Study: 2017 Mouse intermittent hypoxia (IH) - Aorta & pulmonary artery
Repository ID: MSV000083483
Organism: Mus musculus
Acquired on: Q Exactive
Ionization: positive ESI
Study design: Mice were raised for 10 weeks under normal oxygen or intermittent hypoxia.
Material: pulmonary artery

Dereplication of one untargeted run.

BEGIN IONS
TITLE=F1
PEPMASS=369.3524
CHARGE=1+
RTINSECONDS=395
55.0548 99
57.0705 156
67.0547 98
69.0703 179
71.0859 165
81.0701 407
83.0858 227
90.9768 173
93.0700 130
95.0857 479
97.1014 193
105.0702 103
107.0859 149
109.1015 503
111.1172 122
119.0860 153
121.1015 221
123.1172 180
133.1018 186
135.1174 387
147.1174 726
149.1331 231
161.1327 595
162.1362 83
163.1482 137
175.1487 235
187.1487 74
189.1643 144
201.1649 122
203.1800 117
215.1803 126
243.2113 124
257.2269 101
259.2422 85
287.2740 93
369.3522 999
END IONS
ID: The ion is C27H45+. Class: Steroids and steroid derivatives. Estimated probability 1.00.
Peak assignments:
  369.3522: precursor
  287.2740: C21H35+ (C6H10 lost)
  259.2422: C19H31+
  257.2269: C19H29+
  243.2113: C18H27+
  215.1803: C16H23+
  203.1800: C15H23+
  201.1649: C15H21+
  189.1643: C14H21+
  187.1487: C14H19+
  175.1487: C13H19+
  163.1482: C12H19+
  161.1327: C12H17+
  149.1331: C11H17+
  147.1174: C11H15+
  135.1174: C10H15+
  133.1018: C10H13+
  123.1172: C9H15+
  121.1015: C9H13+
  119.0860: C9H11+
  111.1172: C8H15+
  109.1015: C8H13+
  107.0859: C8H11+
  105.0702: C8H9+
  97.1014: C7H13+
  95.0857: C7H11+
  93.0700: C7H9+
  83.0858: C6H11+
  81.0701: C6H9+
  71.0859: C5H11+
  69.0703: C5H9+
  67.0547: C5H7+
  57.0705: C4H9+
  55.0548: C4H7+

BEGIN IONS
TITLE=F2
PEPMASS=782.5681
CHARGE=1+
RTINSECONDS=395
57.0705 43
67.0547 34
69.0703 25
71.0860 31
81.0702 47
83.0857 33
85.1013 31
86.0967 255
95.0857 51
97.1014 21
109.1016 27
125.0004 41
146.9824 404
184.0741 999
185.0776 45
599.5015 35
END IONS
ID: The ion is C42H82NNaO8P+. Class: Glycerophospholipids. Estimated probability 0.95.
Peak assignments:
  146.9824: C2H5NaO4P+
  95.0857: C7H11+
  86.0967: C5H12N+
  81.0702: C6H9+
  57.0705: C4H9+

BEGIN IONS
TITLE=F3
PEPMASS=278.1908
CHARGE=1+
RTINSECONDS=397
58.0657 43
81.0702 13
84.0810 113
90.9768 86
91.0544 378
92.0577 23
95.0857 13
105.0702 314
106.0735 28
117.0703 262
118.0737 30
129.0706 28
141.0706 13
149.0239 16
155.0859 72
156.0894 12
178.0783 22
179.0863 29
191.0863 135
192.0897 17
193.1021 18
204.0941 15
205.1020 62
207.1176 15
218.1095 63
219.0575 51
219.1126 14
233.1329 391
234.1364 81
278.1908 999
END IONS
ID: The ion is C20H24N+. Class: Dibenzocycloheptenes. Estimated probability 1.00.
Peak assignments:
  278.1908: precursor
  233.1329: C18H17+ (C2H7N lost)
  218.1095: C17H14+•
  205.1020: C16H13+ (C4H11N lost)
  193.1021: C15H13+ (C5H11N lost)
  191.0863: C15H11+ (C5H13N lost)
  179.0863: C14H11+ (C6H13N lost)
  155.0859: C12H11+
  129.0706: C10H9+
  117.0703: C9H9+
  105.0702: C8H9+
  91.0544: C7H7+
  84.0810: C5H10N+
  58.0657: C3H8N+

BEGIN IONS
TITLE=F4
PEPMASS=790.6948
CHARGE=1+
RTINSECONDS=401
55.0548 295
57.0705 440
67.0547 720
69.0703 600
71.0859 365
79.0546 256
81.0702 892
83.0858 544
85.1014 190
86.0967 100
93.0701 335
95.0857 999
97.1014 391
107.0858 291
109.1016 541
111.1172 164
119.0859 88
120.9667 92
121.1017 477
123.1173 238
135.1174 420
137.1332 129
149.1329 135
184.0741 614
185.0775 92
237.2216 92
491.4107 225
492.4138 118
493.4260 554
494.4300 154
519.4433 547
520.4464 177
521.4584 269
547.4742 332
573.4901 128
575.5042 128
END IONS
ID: [M+NH4]+ of TG 46:3, C49H88O6 (rule-based lipid annotation).
Peak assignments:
  575.5042: C37H67O4+
  573.4901: C37H65O4+
  547.4742: C35H63O4+
  521.4584: C33H61O4+
  519.4433: C33H59O4+
  493.4260: C31H57O4+
  491.4107: C31H55O4+
  237.2216: C16H29O+
  149.1329: C11H17+
  137.1332: C10H17+
  135.1174: C10H15+
  123.1173: C9H15+
  121.1017: C9H13+
  119.0859: C9H11+
  111.1172: C8H15+
  109.1016: C8H13+
  107.0858: C8H11+
  97.1014: C7H13+
  95.0857: C7H11+
  93.0701: C7H9+
  85.1014: C6H13+
  83.0858: C6H11+
  81.0702: C6H9+
  79.0546: C6H7+
  71.0859: C5H11+
  69.0703: C5H9+
  67.0547: C5H7+
  57.0705: C4H9+
  55.0548: C4H7+

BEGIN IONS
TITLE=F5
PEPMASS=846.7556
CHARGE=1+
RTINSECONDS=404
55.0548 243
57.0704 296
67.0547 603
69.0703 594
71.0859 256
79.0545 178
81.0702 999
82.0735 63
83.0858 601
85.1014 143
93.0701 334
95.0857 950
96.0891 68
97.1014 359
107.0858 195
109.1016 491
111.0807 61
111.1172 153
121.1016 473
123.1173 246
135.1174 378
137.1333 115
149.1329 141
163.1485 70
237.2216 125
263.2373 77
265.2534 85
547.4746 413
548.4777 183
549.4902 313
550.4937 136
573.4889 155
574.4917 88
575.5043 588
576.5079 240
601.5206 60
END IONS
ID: [M+NH4]+ of TG 50:3, C53H96O6 (rule-based lipid annotation). Only the total of carbons and double bonds is known.
Peak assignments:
  601.5206: C39H69O4+
  575.5043: C37H67O4+
  573.4889: C37H65O4+
  549.4902: C35H65O4+
  547.4746: C35H63O4+
  265.2534: C18H33O+
  263.2373: C18H31O+
  237.2216: C16H29O+
  163.1485: C12H19+
  149.1329: C11H17+
  137.1333: C10H17+
  135.1174: C10H15+
  123.1173: C9H15+
  121.1016: C9H13+
  111.1172: C8H15+
  111.0807: C7H11O+
  109.1016: C8H13+
  107.0858: C8H11+
  97.1014: C7H13+
  95.0857: C7H11+
  93.0701: C7H9+
  85.1014: C6H13+
  83.0858: C6H11+
  81.0702: C6H9+
  79.0545: C6H7+
  71.0859: C5H11+
  69.0703: C5H9+
  67.0547: C5H7+
  57.0704: C4H9+
  55.0548: C4H7+

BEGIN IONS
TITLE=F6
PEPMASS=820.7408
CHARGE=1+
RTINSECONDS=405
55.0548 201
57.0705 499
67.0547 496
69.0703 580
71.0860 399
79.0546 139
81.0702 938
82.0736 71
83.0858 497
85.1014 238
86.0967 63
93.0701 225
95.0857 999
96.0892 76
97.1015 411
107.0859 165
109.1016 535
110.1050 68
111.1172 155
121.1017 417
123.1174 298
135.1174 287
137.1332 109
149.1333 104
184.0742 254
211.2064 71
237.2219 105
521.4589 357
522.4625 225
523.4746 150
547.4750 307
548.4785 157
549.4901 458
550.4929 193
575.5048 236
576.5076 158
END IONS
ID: triacylglycerol; TG 48:2; C51H94O6; [M+NH4]+.
Peak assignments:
  575.5048: C37H67O4+
  549.4901: C35H65O4+
  547.4750: C35H63O4+
  523.4746: C33H63O4+
  521.4589: C33H61O4+
  237.2219: C16H29O+
  211.2064: C14H27O+
  149.1333: C11H17+
  137.1332: C10H17+
  135.1174: C10H15+
  123.1174: C9H15+
  121.1017: C9H13+
  111.1172: C8H15+
  109.1016: C8H13+
  107.0859: C8H11+
  97.1015: C7H13+
  95.0857: C7H11+
  93.0701: C7H9+
  85.1014: C6H13+
  83.0858: C6H11+
  81.0702: C6H9+
  79.0546: C6H7+
  71.0860: C5H11+
  69.0703: C5H9+
  67.0547: C5H7+
  57.0705: C4H9+
  55.0548: C4H7+

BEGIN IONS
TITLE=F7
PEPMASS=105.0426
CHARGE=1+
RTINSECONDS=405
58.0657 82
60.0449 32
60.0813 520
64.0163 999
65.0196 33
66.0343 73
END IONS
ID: The ion is C4H6N2Na+. Another ion of the same compound would help confirm this. Estimated probability 0.96.
Peak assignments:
  66.0343: C4H4N+ (H2NNa lost)
  64.0163: C2H3NNa+ (C2H3N lost)

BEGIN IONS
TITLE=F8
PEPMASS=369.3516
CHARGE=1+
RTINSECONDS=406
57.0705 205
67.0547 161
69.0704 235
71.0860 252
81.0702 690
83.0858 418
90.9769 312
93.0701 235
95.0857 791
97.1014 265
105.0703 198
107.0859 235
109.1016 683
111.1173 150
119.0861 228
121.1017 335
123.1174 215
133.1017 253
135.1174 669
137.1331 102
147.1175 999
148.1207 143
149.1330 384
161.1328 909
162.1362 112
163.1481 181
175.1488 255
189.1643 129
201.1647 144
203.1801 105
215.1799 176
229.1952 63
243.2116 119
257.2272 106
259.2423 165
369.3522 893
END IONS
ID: The ion is C27H45+. Class: Steroids and steroid derivatives. Estimated probability 1.00.
Peak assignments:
  369.3522: precursor
  259.2423: C19H31+
  257.2272: C19H29+
  243.2116: C18H27+
  229.1952: C17H25+
  215.1799: C16H23+
  203.1801: C15H23+
  201.1647: C15H21+
  189.1643: C14H21+
  175.1488: C13H19+
  163.1481: C12H19+
  161.1328: C12H17+
  149.1330: C11H17+
  147.1175: C11H15+
  137.1331: C10H17+
  135.1174: C10H15+
  133.1017: C10H13+
  123.1174: C9H15+
  121.1017: C9H13+
  119.0861: C9H11+
  111.1173: C8H15+
  109.1016: C8H13+
  107.0859: C8H11+
  105.0703: C8H9+
  97.1014: C7H13+
  95.0857: C7H11+
  93.0701: C7H9+
  83.0858: C6H11+
  81.0702: C6H9+
  71.0860: C5H11+
  69.0704: C5H9+
  67.0547: C5H7+
  57.0705: C4H9+

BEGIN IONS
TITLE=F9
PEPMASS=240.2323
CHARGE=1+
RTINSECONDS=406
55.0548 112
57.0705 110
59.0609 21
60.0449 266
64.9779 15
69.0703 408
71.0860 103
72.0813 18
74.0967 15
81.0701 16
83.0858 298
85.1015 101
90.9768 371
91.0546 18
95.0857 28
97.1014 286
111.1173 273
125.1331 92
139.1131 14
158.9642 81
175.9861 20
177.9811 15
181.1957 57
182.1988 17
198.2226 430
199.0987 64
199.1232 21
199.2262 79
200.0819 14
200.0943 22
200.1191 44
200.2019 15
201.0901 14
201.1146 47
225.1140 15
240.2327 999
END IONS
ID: The ion is C15H30NO+. Estimated probability 1.00.
Peak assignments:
  240.2327: precursor
  198.2226: C13H28N+ (C2H2O lost)
  181.1957: C13H25+ (C2H5NO lost)
  125.1331: C9H17+
  111.1173: C8H15+
  97.1014: C7H13+
  95.0857: C7H11+
  91.0546: C7H7+
  85.1015: C6H13+
  83.0858: C6H11+
  72.0813: C4H10N+
  71.0860: C5H11+
  69.0703: C5H9+
  60.0449: C2H6NO+
  57.0705: C4H9+
  55.0548: C4H7+

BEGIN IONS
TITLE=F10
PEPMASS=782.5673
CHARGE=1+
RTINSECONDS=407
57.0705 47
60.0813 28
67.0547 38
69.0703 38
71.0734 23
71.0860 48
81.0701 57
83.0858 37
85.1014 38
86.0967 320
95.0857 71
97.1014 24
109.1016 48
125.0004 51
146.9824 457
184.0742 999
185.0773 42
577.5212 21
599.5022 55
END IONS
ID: The ion is C42H82NNaO8P+. Class: Glycerophospholipids. Estimated probability 0.95.
Peak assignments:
  599.5022: C37H68NaO4+
  146.9824: C2H5NaO4P+
  109.1016: C8H13+
  95.0857: C7H11+
  86.0967: C5H12N+
  81.0701: C6H9+
  71.0860: C5H11+
  57.0705: C4H9+

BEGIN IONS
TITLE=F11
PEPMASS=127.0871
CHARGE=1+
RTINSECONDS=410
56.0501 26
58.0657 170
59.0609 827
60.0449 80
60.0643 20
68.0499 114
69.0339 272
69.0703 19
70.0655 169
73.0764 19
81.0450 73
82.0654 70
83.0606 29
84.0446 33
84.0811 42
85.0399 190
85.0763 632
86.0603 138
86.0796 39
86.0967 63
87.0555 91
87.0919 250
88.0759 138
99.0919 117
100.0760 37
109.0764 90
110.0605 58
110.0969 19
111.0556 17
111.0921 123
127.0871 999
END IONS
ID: The ion is C6H11N2O+. Estimated probability 1.00.
Peak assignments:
  127.0871: precursor
  110.0605: C6H8NO+ (NH3 lost)
  109.0764: C6H9N2+ (H2O lost)
  100.0760: C5H10NO+ (HCN lost)
  99.0919: C5H11N2+ (CO lost)
  88.0759: C4H10NO+ (C2HN lost)
  87.0555: C3H7N2O+ (C3H4 lost)
  86.0603: C4H8NO+ (C2H3N lost)
  85.0763: C4H9N2+ (C2H2O lost)
  85.0399: C3H5N2O+ (C3H6 lost)
  84.0811: C5H10N+ (HNCO lost)
  82.0654: C5H8N+ (CH3NO lost)
  81.0450: C4H5N2+ (C2H6O lost)
  70.0655: C4H8N+ (C2H3NO lost)
  69.0339: C4H5O+ (C2H6N2 lost)
  68.0499: C4H6N+ (C2H5NO lost)
  60.0449: C2H6NO+ (C4H5N lost)
  59.0609: C2H7N2+ (C4H4O lost)
  58.0657: C3H8N+ (C3H3NO lost)

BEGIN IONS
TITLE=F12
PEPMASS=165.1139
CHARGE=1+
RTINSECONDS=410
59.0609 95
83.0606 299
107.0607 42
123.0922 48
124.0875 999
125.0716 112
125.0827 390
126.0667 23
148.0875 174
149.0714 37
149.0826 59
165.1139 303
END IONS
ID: The ion is C8H13N4+. Estimated probability 1.00.
Peak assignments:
  165.1139: precursor
  149.0826: C7H9N4+ (CH4 lost)
  148.0875: C8H10N3+ (NH3 lost)
  125.0827: C5H9N4+ (C3H4 lost)
  124.0875: C6H10N3+ (C2H3N lost)
  123.0922: C7H11N2+ (CH2N2 lost)
  107.0607: C6H7N2+ (C2H6N2 lost)
  83.0606: C4H7N2+ (C4H6N2 lost)
  59.0609: C2H7N2+

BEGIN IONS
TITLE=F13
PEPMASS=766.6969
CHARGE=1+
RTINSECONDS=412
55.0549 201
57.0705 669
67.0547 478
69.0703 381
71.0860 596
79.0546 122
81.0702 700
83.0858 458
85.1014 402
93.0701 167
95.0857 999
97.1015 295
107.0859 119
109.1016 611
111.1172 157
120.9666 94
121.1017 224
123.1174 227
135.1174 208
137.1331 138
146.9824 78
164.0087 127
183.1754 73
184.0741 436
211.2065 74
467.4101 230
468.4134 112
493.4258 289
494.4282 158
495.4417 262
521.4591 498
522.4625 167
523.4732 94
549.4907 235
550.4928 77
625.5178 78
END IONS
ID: [M+NH4]+ of TG 44:1, C47H88O6 (rule-based lipid annotation). Only the total of carbons and double bonds is known.
Peak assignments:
  549.4907: C35H65O4+
  523.4732: C33H63O4+
  521.4591: C33H61O4+
  495.4417: C31H59O4+
  493.4258: C31H57O4+
  467.4101: C29H55O4+
  211.2065: C14H27O+
  183.1754: C12H23O+
  137.1331: C10H17+
  135.1174: C10H15+
  123.1174: C9H15+
  121.1017: C9H13+
  111.1172: C8H15+
  109.1016: C8H13+
  107.0859: C8H11+
  97.1015: C7H13+
  95.0857: C7H11+
  93.0701: C7H9+
  85.1014: C6H13+
  83.0858: C6H11+
  81.0702: C6H9+
  79.0546: C6H7+
  71.0860: C5H11+
  69.0703: C5H9+
  67.0547: C5H7+
  57.0705: C4H9+
  55.0549: C4H7+

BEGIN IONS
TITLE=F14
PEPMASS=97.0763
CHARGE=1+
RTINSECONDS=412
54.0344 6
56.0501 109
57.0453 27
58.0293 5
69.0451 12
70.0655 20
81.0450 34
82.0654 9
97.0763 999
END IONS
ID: The ion is C5H9N2+. Estimated probability 1.00.
Peak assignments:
  97.0763: precursor
  81.0450: C4H5N2+ (CH4 lost)
  70.0655: C4H8N+ (HCN lost)
  69.0451: C3H5N2+ (C2H4 lost)
  57.0453: C2H5N2+ (C3H4 lost)
  56.0501: C3H6N+ (C2H3N lost)
  54.0344: C3H4N+ (C2H5N lost)

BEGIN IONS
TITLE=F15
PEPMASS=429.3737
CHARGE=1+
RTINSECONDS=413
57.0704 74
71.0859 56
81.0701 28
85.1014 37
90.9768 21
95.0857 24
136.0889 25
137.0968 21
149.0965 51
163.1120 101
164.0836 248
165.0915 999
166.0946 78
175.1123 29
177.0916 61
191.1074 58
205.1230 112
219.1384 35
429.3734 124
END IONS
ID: The ion is C29H49O2+. Class: Prenol lipids. Estimated probability 0.98.
Ranked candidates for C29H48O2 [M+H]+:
  Cc1c(C)c2c(c(C)c1O)CCC(C)(C=CCC(C)CCCC(C)CCCC(C)C)O2: 26%
  something else: 74%
Peak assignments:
  429.3734: precursor
  205.1230: C13H17O2+
  191.1074: C12H15O2+
  177.0916: C11H13O2+
  165.0915: C10H13O2+
  164.0836: C10H12O2+•
  163.1120: C11H15O+
  149.0965: C10H13O+
  71.0859: C5H11+
  57.0704: C4H9+

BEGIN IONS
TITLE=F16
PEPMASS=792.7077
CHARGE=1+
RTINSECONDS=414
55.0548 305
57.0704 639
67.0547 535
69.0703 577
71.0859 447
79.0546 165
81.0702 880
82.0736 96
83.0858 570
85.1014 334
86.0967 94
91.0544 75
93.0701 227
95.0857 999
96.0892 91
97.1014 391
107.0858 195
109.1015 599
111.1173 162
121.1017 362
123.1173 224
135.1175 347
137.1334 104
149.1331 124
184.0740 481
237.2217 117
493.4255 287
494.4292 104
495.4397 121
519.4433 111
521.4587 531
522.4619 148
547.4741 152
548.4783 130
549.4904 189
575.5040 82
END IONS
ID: triacylglycerol; TG 46:2; C49H90O6; [M+NH4]+. Sum composition; the individual chains are not resolved.
Peak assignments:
  575.5040: C37H67O4+
  549.4904: C35H65O4+
  547.4741: C35H63O4+
  521.4587: C33H61O4+
  519.4433: C33H59O4+
  493.4255: C31H57O4+
  237.2217: C16H29O+
  149.1331: C11H17+
  137.1334: C10H17+
  135.1175: C10H15+
  123.1173: C9H15+
  121.1017: C9H13+
  111.1173: C8H15+
  109.1015: C8H13+
  107.0858: C8H11+
  97.1014: C7H13+
  95.0857: C7H11+
  93.0701: C7H9+
  91.0544: C7H7+
  85.1014: C6H13+
  83.0858: C6H11+
  81.0702: C6H9+
  79.0546: C6H7+
  71.0859: C5H11+
  69.0703: C5H9+
  67.0547: C5H7+
  57.0704: C4H9+
  55.0548: C4H7+

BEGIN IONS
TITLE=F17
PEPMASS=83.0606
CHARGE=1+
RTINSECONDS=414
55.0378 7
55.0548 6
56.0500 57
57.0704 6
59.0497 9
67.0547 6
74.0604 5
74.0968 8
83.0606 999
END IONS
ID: Likely formula C4H6N2 ([M+H]+, ion C4H7N2+). Estimated probability 0.97.
Ranked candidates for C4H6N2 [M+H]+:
  1-Methylimidazole, Cn1ccnc1: 36%
  4-methylimidazole, Cc1cnc[nH]1: 7%
  something else: 57%
Peak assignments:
  83.0606: precursor
  56.0500: C3H6N+ (HCN lost)

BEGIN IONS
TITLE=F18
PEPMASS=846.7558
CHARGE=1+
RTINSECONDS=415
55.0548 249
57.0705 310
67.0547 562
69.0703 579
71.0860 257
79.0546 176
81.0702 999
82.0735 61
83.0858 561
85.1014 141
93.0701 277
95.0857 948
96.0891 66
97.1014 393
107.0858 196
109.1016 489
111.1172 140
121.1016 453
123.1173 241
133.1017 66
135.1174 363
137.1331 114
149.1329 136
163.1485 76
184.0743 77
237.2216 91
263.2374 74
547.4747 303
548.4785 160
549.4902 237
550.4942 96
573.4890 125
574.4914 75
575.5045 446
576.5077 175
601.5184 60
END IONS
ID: [M+NH4]+ of TG 50:3, C53H96O6 (rule-based lipid annotation).
Peak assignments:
  601.5184: C39H69O4+
  575.5045: C37H67O4+
  573.4890: C37H65O4+
  549.4902: C35H65O4+
  547.4747: C35H63O4+
  263.2374: C18H31O+
  237.2216: C16H29O+
  163.1485: C12H19+
  149.1329: C11H17+
  137.1331: C10H17+
  135.1174: C10H15+
  133.1017: C10H13+
  123.1173: C9H15+
  121.1016: C9H13+
  111.1172: C8H15+
  109.1016: C8H13+
  107.0858: C8H11+
  97.1014: C7H13+
  95.0857: C7H11+
  93.0701: C7H9+
  85.1014: C6H13+
  83.0858: C6H11+
  81.0702: C6H9+
  79.0546: C6H7+
  71.0860: C5H11+
  69.0703: C5H9+
  67.0547: C5H7+
  57.0705: C4H9+
  55.0548: C4H7+
